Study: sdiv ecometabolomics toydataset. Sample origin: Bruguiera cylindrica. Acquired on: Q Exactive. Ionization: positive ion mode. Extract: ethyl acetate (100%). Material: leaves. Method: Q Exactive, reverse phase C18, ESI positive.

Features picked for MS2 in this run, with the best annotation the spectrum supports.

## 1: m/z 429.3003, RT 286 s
strong (>30%): 147.0807 [C10H11O+] 189.0916 [C12H13O2+] 207.1017 [C12H15O3+] 429.2996 [C27H41O4+ (precursor)]
medium (5-30%): 119.0862 [C9H11+] 143.0857 [C11H11+] 147.1174 [C11H15+] 151.0759 [C9H11O2+] 161.0964 [C11H13O+] 165.0916 [C10H13O2+] 171.0807 [C12H11O+] 229.0757 357.1693 411.2889 [C27H39O3+ (H2O lost)]
Annotation?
Ion formula C27H41O4+; adduct and structure open. (p = 1.00)

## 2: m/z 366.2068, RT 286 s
strong (>30%): 366.2069 [C23H28NO3+ (precursor)]
medium (5-30%): 199.0630 [C12H9NO2+•] 200.0709 [C12H10NO2+] 212.0712 [C13H10NO2+] 214.0871 [C13H12NO2+] 226.0866 [C14H12NO2+] 230.0816 [C13H12NO3+] 238.0867 [C15H12NO2+] 264.1027 [C17H14NO2+] 266.1175 [C17H16NO2+] 278.1178 [C18H16NO2+ (C5H12O lost)] 280.1338 [C18H18NO2+ (C5H10O lost)] 292.1336 [C19H18NO2+ (C4H10O lost)] 335.1884 [C22H25NO2+•]
What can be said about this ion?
Ion formula C23H28NO3+; adduct and structure open. (p = 0.99)

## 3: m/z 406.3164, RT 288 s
strong (>30%): 67.0551 [C5H7+] 69.0707 [C5H9+] 81.0706 [C6H9+] 83.0861 [C6H11+] 93.0704 [C7H9+] 95.0860 [C7H11+] 109.1016 [C8H13+] 121.1015 212.1179 229.1437 245.2262 [C18H29+] 263.2367 [C18H31O+] 337.2744
medium (5-30%): 119.0856 [C9H11+]
Which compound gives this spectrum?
Ion C21H44NO6+, likely [M+NH4]+ of C21H40O6; structure open. (p = 0.93)

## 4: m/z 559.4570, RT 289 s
strong (>30%): 67.0552 [C5H7+] 69.0708 [C5H9+] 81.0707 [C6H9+] 83.0862 [C6H11+] 95.0861 [C7H11+] 97.1019 [C7H13+] 109.1017 [C8H13+] 121.1016 135.1171 [C10H15+] 217.1955 [C16H25+] 235.2059 [C16H27O+] 487.4157 [C32H55O3+ (H8O4 lost)] 505.4253 [C32H57O4+ (3 H2O lost)] 523.4367 [C32H59O5+ (2 H2O lost)]
What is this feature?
Ion C32H63O7+, likely [M+H]+ of C32H62O7; structure open. Class: Fatty Acyls. (p = 0.97).
Chance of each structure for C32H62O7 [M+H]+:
O=C(O)CCCCCCCCC(O)CCCCCCOC(=O)CCCCCCCCC(O)CCCCCCO, p=0.10
O=C(O)CCCCCCCCC(CCCCCCO)OC(=O)CCCCCCCCC(O)CCCCCCO, p=0.06
not listed, p=0.84

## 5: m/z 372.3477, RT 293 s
strong (>30%): 57.0710 [C4H9+] 69.0709 [C5H9+] 71.0865 [C5H11+] 81.0707 [C6H9+] 83.0864 [C6H11+] 95.0863 [C7H11+] 97.1019 [C7H13+] 109.1016 [C8H13+] 111.1170 [C8H15+] 319.3003 [C22H39O+ (2 H2O + NH3 lost)] 336.3257 [C22H42NO+ (2 H2O lost)] 354.3377 [C22H44NO2+ (H2O lost)] 355.3216 [C22H43O3+ (NH3 lost)]
medium (5-30%): 55.0552 [C4H7+]
What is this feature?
Ion formula C22H46NO3+; adduct and structure open. (p = 0.99)
